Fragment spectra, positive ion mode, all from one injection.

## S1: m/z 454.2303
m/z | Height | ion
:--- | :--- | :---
70.0654 | 291 | C4H8N+
84.0445 | 54 | C4H6NO+
86.0602 | 37 | 
101.0710 | 187 | C4H9N2O+
114.0553 | 97 | C5H8NO2+
116.0708 | 199 | C5H10NO2+
131.0818 | 29 | 
213.1237 | 1000 | C10H17N2O3+
214.1272 | 87 | 
242.1136 | 58 | C10H16N3O4+
Result: Composition C20H32N5O7+; not identified further. Likely class: Polypeptides. Elutes at 96 s.

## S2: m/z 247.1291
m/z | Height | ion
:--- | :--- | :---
86.0966 | 1000 | C5H12N+ loss of C5H7NO5
88.0394 | 488 | C3H6NO2+ loss of C7H13NO3
132.1023 | 769 | C6H14NO2+ loss of C4H5NO3
141.1027 | 243 | C7H13N2O+ loss of C3H6O4
166.0865 | 291 | C9H12NO2+ loss of CH7NO3
183.1133 | 143 | C9H15N2O2+ loss of CH2O2 + H2O
187.1082 | 199 | C8H15N2O3+ loss of C2H4O2
201.1239 | 496 | C9H17N2O3+ loss of CH2O2
212.0922 | 240 | C10H14NO4+ loss of H2O + NH3
247.1292 | 181 | C10H19N2O5+ (precursor)
Result: Putatively aspartylleucine (C10H18N2O5, [M+H]+): CC(C)CC(NC(=O)C(N)CC(=O)O)C(=O)O Regioisomers cannot be ruled out by MS2. (Carboxylic acids and derivatives). Elutes at 40 s.

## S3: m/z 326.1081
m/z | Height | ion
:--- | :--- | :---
57.0340 | 281 | C3H5O+
68.9974 | 57 | C3HO2+
117.0548 | 1000 | C5H9O3+
118.0582 | 57 | 
159.0653 | 134 | C7H11O4+ loss of C4H9NO6
171.0290 | 425 | C7H7O5+ loss of C4H13NO5
189.0398 | 83 | C7H9O6+ loss of C4H11NO4
213.0397 | 146 | C9H9O6+ loss of C2H11NO4
231.0499 | 82 | C9H11O7+ loss of C2H9NO3
291.0711 | 74 | C11H15O9+ loss of H2O + NH3
Result: C11H20NO10+; most likely C11H16O10 as [M+NH4]+. No structure assigned. Elutes at 26 s.

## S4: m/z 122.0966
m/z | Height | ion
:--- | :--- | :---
61.0401 | 21 | 
79.0182 | 30 | 
79.0545 | 42 | C6H7+ loss of C2H5N
80.0497 | 21 | 
95.0492 | 51 | 
105.0337 | 24 | 
105.0701 | 1000 | C8H9+ loss of NH3
106.0734 | 105 | 
122.0967 | 120 | C8H12N+ (precursor)
Result: Composition C8H12N+; not identified further. Likely class: Benzene and substituted derivatives. Elutes at 39 s.

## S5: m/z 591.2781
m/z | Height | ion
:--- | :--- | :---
70.0654 | 875 | C4H8N+
74.0603 | 395 | C3H8NO+
129.0662 | 209 | C5H9N2O2+
130.0655 | 271 | C9H8N+
132.0812 | 159 | C9H10N+
187.0871 | 156 | C11H11N2O+
203.1032 | 1000 | C8H15N2O4+
260.1392 | 208 | C14H18N3O2+
288.1340 | 225 | C15H18N3O3+
304.1509 | 201 | C12H22N3O6+
Result: C27H39N6O9+; most likely C27H38N6O9 as [M+H]+. No structure assigned. Likely class: Polypeptides. Elutes at 138 s.

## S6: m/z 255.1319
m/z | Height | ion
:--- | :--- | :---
70.0655 | 243 | C4H8N+ loss of C6H12NNaO4
89.0598 | 208 | C4H9O2+ loss of C6H11N2NaO2
113.9639 | 135 | 
133.0863 | 115 | C6H13O3+ loss of C4H7N2NaO
142.0478 | 423 | C4H9NNaO3+ loss of C6H11NO
195.1133 | 542 | C10H15N2O2+ loss of H5NaO2
211.1059 | 186 | C8H16N2NaO3+ loss of C2H4O
238.1187 | 462 | 
239.1489 | 140 | 
255.1320 | 1000 | C10H20N2NaO4+ (precursor)
Result: C10H20N2NaO4+; most likely C10H20N2O4 as [M+Na]+. No structure assigned. Likely class: Carboxylic acids and derivatives. Elutes at 33 s.

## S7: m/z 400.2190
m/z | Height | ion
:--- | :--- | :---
70.0655 | 569 | C4H8N+
84.0809 | 52 | C5H10N+
86.0966 | 78 | C5H12N+
141.0661 | 61 | C6H9N2O2+
169.1335 | 54 | C9H17N2O+
186.0879 | 78 | C7H12N3O3+
187.1080 | 88 | C8H15N2O3+
215.1391 | 1000 | C10H19N2O3+ loss of C7H11N3O3
216.1427 | 111 | 
245.1130 | 73 | C10H17N2O5+ loss of C7H13N3O
Result: C17H30N5O6+; most likely C17H29N5O6 as [M+H]+. No structure assigned. Likely class: Polypeptides. Elutes at 35 s.

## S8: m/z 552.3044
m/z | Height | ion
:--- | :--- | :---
84.0809 | 240 | C5H10N+
124.9473 | 35 | 
129.1025 | 1000 | C6H13N2O+
136.0760 | 335 | C8H10NO+
222.1238 | 151 | C11H16N3O2+
240.1342 | 332 | C11H18N3O3+
241.1385 | 47 | 
258.1448 | 76 | C11H20N3O4+
295.1652 | 77 | C15H23N2O4+
421.2055 | 37 | 
Result: C26H42N5O8+; most likely C26H41N5O8 as [M+H]+. No structure assigned. Likely class: Polypeptides. Elutes at 121 s.
Chance of each structure for C26H41N5O8 [M+H]+: CCC(C)C(NC(=O)C(Cc1ccc(O)cc1)NC(=O)C(CCCCN)NC(=O)C(N)CCC(=O)O)C(=O)O (in silico), p=6%; CC(C)CC(NC(=O)C(Cc1ccc(O)cc1)NC(=O)C(CCCCN)NC(=O)C(N)CCC(=O)O)C(=O)O (in silico), p=5%; not listed, p=89%

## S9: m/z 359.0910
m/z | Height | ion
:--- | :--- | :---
70.0655 | 220 | C4H8N+
84.0810 | 103 | C5H10N+
86.0966 | 39 | 
116.0708 | 1000 | C5H10NO2+
117.0742 | 58 | 
129.1026 | 160 | C6H13N2O+
136.0762 | 135 | C8H10NO+
216.0328 | 131 | C8H10NO4S+ loss of C6H9NO3
359.0910 | 64 | C14H19N2O7S+ (precursor)
Result: C14H19N2O7S+; most likely C14H18N2O7S as [M+H]+. No structure assigned. Likely class: Carboxylic acids and derivatives. Elutes at 38 s.
Chance of each structure for C14H18N2O7S [M+H]+: NC(Cc1ccc(OS(=O)(=O)O)cc1)C(=O)N1CCCC1C(=O)O (in silico), p=21%; not listed, p=79%

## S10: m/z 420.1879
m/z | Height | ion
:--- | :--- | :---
74.0604 | 82 | C3H8NO+
132.0811 | 72 | C9H10N+
144.0809 | 90 | C10H10N+
159.0918 | 1000 | C10H11N2+
160.0952 | 67 | 
187.0869 | 128 | C11H11N2O+
244.1077 | 101 | C13H14N3O2+ loss of C6H12N2O4
245.0920 | 310 | C13H13N2O3+ loss of C6H13N3O3
262.1180 | 150 | 
345.1561 | 89 | C17H21N4O4+ loss of C2H5NO2
Result: C19H26N5O6+; most likely C19H25N5O6 as [M+H]+. No structure assigned. Likely class: Polypeptides. Elutes at 121 s.
Chance of each structure for C19H25N5O6 [M+H]+: CC(O)C(N)C(=O)NCC(=O)NC(Cc1c[nH]c2ccccc12)C(=O)NCC(=O)O (in silico), p=8%; CC(O)C(NC(=O)CN)C(=O)NC(Cc1c[nH]c2ccccc12)C(=O)NCC(=O)O (in silico), p=3%; not listed, p=89%

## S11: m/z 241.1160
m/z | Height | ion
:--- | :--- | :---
70.0654 | 65 | C4H8N+ loss of C5H10NNaO4
83.0605 | 92 | C4H7N2+ loss of C5H11NaO4
84.0444 | 123 | C4H6NO+ loss of C5H12NNaO3
86.0965 | 145 | C5H12N+ loss of C4H6NNaO4
128.0321 | 453 | C3H7NNaO3+ loss of C6H11NO
129.0661 | 64 | C5H9N2O2+ loss of C4H9NaO2
132.1024 | 71 | C6H14NO2+ loss of C3H4NNaO2
197.1289 | 162 | 
225.1594 | 65 | 
241.1160 | 1000 | C9H18N2NaO4+ (precursor)
Result: C9H18N2NaO4+; most likely C9H18N2O4 as [M+Na]+. No structure assigned. Likely class: Carboxylic acids and derivatives. Elutes at 33 s.

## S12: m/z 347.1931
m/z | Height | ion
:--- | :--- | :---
72.0811 | 760 | C4H10N+
74.0603 | 897 | C3H8NO+
84.0809 | 342 | C5H10N+
86.0965 | 953 | C5H12N+
129.1025 | 952 | C6H13N2O+
173.1286 | 582 | C8H17N2O2+ loss of C6H10N2O4
187.1445 | 1000 | C9H19N2O2+ loss of C5H8N2O4
191.1030 | 887 | C7H15N2O4+ loss of C7H12N2O2
201.1240 | 356 | C9H17N2O3+ loss of C5H10N2O3
295.1654 | 326 | 
Result: C14H27N4O6+; most likely C14H26N4O6 as [M+H]+. No structure assigned. Elutes at 29 s.
Chance of each structure for C14H26N4O6 [M+H]+: CC(NC(=O)C(NC(=O)CN)C(C)C)C(=O)NC(C(=O)O)C(C)O (in silico), p=6%; CC(NC(=O)C(NC(=O)C(NC(=O)CN)C(C)C)C(C)O)C(=O)O (in silico), p=5%; not listed, p=89%

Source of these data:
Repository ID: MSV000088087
